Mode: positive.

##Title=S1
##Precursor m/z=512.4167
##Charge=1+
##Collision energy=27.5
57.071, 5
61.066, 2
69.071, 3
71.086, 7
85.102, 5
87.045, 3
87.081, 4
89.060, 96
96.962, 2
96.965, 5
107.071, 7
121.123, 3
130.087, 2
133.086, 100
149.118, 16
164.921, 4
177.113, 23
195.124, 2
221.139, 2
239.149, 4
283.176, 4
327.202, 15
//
Fragment formulas: 133.086 C6H13O3+, 89.060 C4H9O2+. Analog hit: Polidocanol | CCCCCCCCCCCCOCCOCCOCCOCCOCCOCCOCCOCCOCCO | [M+NH4]+ | delta -88.0524 | -C4H8O2. 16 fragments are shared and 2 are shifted. So [M+NH4]+ of C26H54O8. Treat the relationship as a lead only. Retention time: 2.3 min.

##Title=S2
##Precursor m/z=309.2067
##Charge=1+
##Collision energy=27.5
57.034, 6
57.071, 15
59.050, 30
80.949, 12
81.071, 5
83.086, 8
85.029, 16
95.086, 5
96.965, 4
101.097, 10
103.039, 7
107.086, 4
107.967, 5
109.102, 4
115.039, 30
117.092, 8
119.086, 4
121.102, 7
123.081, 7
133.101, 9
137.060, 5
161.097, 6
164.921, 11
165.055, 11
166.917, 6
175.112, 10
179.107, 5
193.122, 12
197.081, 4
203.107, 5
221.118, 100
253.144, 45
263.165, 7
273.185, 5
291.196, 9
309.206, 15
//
Fragment formulas: 253.144 C14H21O4+, 221.118 C13H17O3+. Composition C18H29O4+; not identified further. (p = 0.98). Retention time: 1.4 min.

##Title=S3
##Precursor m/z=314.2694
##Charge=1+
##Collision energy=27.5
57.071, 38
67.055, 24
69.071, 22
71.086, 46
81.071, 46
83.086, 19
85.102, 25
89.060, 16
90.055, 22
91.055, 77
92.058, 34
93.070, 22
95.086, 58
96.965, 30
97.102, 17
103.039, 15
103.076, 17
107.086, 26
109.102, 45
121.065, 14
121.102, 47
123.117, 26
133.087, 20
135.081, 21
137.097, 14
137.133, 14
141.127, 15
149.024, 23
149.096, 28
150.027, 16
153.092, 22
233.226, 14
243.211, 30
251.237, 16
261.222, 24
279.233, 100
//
Assigned ions: 279.233 C18H31O2+, 95.086 C7H11+, 91.055 C7H7+, 81.071 C6H9+. Composition C18H36NO3+; not identified further. (p = 1.00). Retention time: 2.3 min.

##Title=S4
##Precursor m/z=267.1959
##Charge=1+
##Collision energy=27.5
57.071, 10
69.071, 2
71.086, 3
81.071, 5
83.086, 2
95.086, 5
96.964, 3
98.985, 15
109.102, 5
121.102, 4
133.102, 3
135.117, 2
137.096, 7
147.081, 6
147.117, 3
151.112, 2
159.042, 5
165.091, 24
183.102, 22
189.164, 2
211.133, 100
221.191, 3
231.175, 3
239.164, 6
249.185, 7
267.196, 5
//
Peaks explained: 211.133 C12H19O3+, 165.091 C10H13O2+. Composition C16H27O3+; not identified further. (p = 0.99). Retention time: 1.5 min.

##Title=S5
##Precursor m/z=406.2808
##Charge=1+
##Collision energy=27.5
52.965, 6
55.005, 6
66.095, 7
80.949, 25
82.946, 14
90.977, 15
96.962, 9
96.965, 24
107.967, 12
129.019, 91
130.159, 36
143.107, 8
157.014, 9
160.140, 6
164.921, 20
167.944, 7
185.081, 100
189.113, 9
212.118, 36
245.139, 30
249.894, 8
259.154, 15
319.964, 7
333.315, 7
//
Fragment formulas: 245.139 C12H21O5+, 189.113 C9H17O4+, 185.081 C9H13O4+, 157.014 C6H5O5+, 143.107 C8H15O2+, 129.019 C5H5O4+. Composition C20H40NO7+; not identified further. Class: Carboxylic acids and derivatives. (p = 0.95). Retention time: 1.5 min.

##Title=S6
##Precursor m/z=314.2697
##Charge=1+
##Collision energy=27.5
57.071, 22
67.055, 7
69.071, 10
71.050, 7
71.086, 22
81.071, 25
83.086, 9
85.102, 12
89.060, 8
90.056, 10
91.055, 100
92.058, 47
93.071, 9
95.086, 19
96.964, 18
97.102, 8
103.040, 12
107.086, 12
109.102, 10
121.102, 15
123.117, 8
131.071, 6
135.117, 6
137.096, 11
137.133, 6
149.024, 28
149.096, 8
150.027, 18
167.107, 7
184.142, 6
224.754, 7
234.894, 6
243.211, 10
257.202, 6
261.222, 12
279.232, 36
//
Peaks explained: 279.232 C18H31O2+, 91.055 C7H7+, 81.071 C6H9+, 57.071 C4H9+. Composition C18H36NO3+; not identified further. (p = 1.00). Retention time: 1.6 min.

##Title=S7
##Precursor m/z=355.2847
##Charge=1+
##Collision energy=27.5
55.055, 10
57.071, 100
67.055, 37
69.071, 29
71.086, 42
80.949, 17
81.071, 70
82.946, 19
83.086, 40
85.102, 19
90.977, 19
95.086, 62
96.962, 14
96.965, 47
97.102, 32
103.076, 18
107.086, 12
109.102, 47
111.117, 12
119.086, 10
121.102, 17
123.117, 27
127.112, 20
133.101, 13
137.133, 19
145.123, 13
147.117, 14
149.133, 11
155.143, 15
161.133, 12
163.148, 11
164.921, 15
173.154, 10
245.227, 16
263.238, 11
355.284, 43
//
Peaks explained: 81.071 C6H9+, 57.071 C4H9+. Composition C21H39O4+; not identified further. Possibly formed in the source. (p = 1.00). Retention time: 1.7 min.

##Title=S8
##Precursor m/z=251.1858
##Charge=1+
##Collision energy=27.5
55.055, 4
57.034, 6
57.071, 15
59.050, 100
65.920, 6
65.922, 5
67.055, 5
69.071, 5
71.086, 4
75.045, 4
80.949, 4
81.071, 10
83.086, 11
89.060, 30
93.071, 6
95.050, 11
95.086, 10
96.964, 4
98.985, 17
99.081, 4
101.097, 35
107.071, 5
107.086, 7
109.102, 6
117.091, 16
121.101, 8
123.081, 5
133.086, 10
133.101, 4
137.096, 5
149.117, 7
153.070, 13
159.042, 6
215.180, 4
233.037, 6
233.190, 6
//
Fragments: 117.091 C6H13O2+, 101.097 C6H13O+, 89.060 C4H9O2+, 59.050 C3H7O+. C12H27O5+; most likely C12H26O5 as [M+H]+. No structure assigned. (p = 0.97). Retention time: 1.8 min.

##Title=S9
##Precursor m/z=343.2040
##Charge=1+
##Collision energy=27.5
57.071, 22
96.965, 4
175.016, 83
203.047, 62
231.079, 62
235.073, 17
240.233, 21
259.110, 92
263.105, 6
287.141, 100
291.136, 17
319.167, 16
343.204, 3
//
Peaks explained: 287.141 C14H24O4P+, 259.110 C12H20O4P+, 175.016 C6H8O4P+. C18H32O4P+; most likely C18H31O4P as [M+H]+. No structure assigned. (p = 0.97). Retention time: 2.5 min.
Chance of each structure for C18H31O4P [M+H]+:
(2,4-ditert-butylphenyl) diethyl phosphate, CCOP(=O)(OCC)Oc1ccc(C(C)(C)C)cc1C(C)(C)C, p=0.33
2,6-ditert-butyl-4-diethoxyphosphorylphenol, CCOP(=O)(OCC)c1cc(C(C)(C)C)c(O)c(C(C)(C)C)c1, p=0.13
something else, p=0.54

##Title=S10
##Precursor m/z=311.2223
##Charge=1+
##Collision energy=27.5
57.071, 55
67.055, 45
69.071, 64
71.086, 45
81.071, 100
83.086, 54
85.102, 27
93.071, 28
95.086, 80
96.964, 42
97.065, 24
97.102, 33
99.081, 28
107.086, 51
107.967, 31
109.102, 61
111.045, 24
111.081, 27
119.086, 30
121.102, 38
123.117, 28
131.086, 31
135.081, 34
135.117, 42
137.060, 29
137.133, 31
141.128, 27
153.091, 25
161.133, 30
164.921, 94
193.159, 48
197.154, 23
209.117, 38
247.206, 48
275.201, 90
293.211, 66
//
Fragment formulas: 275.201 C18H27O2+, 95.086 C7H11+, 81.071 C6H9+. Composition C18H31O4+; not identified further. (p = 1.00). Retention time: 2.2 min.

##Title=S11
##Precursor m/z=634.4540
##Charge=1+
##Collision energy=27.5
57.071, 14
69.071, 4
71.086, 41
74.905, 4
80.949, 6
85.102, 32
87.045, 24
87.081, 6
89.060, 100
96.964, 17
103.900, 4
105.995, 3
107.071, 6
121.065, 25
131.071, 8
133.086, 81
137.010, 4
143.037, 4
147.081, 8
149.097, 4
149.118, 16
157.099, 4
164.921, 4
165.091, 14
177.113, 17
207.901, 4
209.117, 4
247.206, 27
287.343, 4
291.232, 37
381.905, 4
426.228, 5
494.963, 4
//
Formula C33H60O10, ion [M+NH4]+. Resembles Nonoxynol-9 (c1cc(CCCCCCCCC)ccc1OCCOCCOCCOCCOCCOCCOCCOCCOCCO) but not peak for peak; possibly an isomer. (Benzenoids / Phenol ethers). Retention time: 2.1 min.

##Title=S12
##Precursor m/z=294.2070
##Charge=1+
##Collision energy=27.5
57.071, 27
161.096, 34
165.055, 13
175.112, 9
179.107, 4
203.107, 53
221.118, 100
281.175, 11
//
Assigned ions: 221.118 C13H17O3+, 165.055 C9H9O3+, 161.096 C11H13O+, 57.071 C4H9+. Composition C17H28NO3+; not identified further. Class: Benzene and substituted derivatives. (p = 1.00). Retention time: 1.4 min.

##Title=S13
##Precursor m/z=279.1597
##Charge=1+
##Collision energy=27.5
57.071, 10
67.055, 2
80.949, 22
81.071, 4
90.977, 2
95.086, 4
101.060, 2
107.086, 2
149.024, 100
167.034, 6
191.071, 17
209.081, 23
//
Assigned ions: 209.081 C11H13O4+, 191.071 C11H11O3+, 149.024 C8H5O3+, 57.071 C4H9+. C16H23O4+; most likely C16H22O4 as [M+H]+. No structure assigned. Class: Benzene and substituted derivatives. (p = 0.97). Retention time: 1.9 min.
Chance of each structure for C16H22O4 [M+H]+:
2-O-pentan-2-yl 1-O-propyl benzene-1,2-dicarboxylate, CCCOC(=O)c1ccccc1C(=O)OC(C)CCC, p=0.06
Dibutyl phthalate, CCCCOC(=O)c1ccccc1C(=O)OCCCC, p=0.04
Diisobutyl phthalate, CC(C)COC(=O)c1ccccc1C(=O)OCC(C)C, p=0.03
something else, p=0.87

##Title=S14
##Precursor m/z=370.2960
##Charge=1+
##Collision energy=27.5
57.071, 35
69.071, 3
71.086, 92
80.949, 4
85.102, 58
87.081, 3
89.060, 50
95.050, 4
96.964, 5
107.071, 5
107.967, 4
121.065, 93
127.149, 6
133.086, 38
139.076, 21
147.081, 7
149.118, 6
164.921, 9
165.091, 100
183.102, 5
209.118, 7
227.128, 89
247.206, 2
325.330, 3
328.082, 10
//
Peaks explained: 165.091 C10H13O2+, 121.065 C8H9O+, 71.086 C5H11+. C21H40NO4+; most likely C21H36O4 as [M+NH4]+. No structure assigned. (p = 0.98). Retention time: 2.5 min.
Chance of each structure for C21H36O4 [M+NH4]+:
CCCCCCC(C)(C)c1ccc(OCCOCCOCCO)cc1, p=0.30
something else, p=0.70

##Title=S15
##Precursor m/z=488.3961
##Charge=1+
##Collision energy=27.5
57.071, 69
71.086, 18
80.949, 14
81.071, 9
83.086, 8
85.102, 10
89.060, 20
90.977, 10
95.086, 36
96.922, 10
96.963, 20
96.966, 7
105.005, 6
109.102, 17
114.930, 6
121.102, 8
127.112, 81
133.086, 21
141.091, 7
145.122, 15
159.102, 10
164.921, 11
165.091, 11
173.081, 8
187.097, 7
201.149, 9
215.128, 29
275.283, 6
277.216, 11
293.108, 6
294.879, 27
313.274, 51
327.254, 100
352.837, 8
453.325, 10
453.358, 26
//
Fragments: 327.254 C19H35O4+, 313.274 C19H37O3+, 127.112 C8H15O+, 57.071 C4H9+. Ion formula probably C27H54NO6+. Retention time: 2.1 min.

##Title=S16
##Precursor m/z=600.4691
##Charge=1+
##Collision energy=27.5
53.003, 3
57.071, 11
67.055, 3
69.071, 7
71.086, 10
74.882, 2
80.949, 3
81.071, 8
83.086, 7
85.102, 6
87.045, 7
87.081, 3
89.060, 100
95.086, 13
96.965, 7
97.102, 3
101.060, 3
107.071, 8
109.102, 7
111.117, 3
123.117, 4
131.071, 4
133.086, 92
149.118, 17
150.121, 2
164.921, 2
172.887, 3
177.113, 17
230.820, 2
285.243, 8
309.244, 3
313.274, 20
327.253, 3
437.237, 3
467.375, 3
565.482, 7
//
Fragment formulas: 177.113 C8H17O4+, 133.086 C6H13O3+, 89.060 C4H9O2+, 57.071 C4H9+. Tentative: Polidocanol (C30H62O10, [M+NH4]+), CCCCCCCCCCCCOCCOCCOCCOCCOCCOCCOCCOCCOCCO, or a close isomer. Branching and double-bond position are not determined by this spectrum. Belongs to Organooxygen compounds. Retention time: 2.1 min.

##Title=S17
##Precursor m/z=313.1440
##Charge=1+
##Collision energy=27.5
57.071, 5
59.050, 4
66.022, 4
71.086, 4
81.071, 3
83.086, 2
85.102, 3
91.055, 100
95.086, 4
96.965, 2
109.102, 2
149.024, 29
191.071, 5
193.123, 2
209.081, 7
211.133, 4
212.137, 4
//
Fragments: 149.024 C8H5O3+, 91.055 C7H7+. Benzyl butyl phthalate, CCCCOC(=O)c1ccccc1C(=O)OCc1ccccc1 or a close isomer (C19H20O4, [M+H]+). Class: Benzene and substituted derivatives. (p = 0.90). Retention time: 1.6 min.
Chance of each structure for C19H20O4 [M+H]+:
Benzyl butyl phthalate, CCCCOC(=O)c1ccccc1C(=O)OCc1ccccc1, p=0.90
something else, p=0.10

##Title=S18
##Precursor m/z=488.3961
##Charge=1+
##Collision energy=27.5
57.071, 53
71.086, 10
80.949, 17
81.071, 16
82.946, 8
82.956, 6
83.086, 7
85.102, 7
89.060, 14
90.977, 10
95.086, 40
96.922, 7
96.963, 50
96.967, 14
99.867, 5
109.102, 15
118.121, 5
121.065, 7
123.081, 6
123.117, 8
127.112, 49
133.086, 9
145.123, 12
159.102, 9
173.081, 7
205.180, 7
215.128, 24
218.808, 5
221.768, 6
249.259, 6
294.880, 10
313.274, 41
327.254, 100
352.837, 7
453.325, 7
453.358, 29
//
Ion formula probably C27H54NO6+. Retention time: 1.3 min.

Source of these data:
Sample origin: Homo sapiens
Instrument: Thermo Q Exactive Orbitrap
This injection: material: adipose tissue; extract: hexane phase (neutral lipids); clinical group: healthy; chromatography: Reversed phase; Thermo Accucore C18 (150 x 2.1mm,2.6um); extraction phase: HEX; sample source: Gluteal WAT
Project: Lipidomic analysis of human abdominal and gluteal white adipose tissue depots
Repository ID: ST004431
